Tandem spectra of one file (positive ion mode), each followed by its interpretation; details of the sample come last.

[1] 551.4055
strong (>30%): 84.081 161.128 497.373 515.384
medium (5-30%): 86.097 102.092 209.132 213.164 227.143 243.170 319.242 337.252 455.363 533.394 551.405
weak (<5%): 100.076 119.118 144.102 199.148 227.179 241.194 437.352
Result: Fragments: 497.373 C31H49N2O3+, 161.128 C7H17N2O2+. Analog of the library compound (CC(CCC(=O)OCC(C)(C)N)C1CCC2C3C(O)CC4CC(O)CCC4(C)C3CC(O)C12C); mass difference +71.0371, +C3H5NO. (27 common, 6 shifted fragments) Ion C31H55N2O6+, neutral C31H54N2O6. The formula is firmer than the structure. Retention time: 341 s.

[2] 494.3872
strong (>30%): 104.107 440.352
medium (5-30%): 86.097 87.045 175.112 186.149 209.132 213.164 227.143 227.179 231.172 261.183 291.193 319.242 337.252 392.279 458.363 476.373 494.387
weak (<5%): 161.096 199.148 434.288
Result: Fragment formulas: 458.363 C29H48NO3+, 440.352 C29H46NO2+, 104.107 C5H14NO+. Ion C29H52NO5+, likely [M+H]+ of C29H51NO5; structure open. Class: Steroids and steroid derivatives. Confidence 0.96. Retention time: 342 s.
Possible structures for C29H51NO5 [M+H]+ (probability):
CC(CCC(=O)NCCCCCO)C1CCC2C3C(O)CC4CC(O)CCC4(C)C3CC(O)C12C (in silico) (0.13)
CC(CCC(=O)OCCCCCN)C1CCC2C3C(O)CC4CC(O)CCC4(C)C3CC(O)C12C (in silico) (0.03)
something else (0.84)

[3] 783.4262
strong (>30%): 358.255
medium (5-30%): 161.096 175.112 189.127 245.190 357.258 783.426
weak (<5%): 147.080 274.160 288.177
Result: Unknown. Retention time: 345 s.

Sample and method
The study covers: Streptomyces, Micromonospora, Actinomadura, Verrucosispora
MS platform: Q Exactive
Study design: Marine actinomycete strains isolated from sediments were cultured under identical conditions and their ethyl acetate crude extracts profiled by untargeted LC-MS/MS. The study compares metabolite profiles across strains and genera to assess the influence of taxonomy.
Method: Q Exactive, C18, positive mode
Time: 7 days
Medium: medium A1
Material: bacterial culture crude extract
Strain: PTE-020
Extract: ethyl acetate
Data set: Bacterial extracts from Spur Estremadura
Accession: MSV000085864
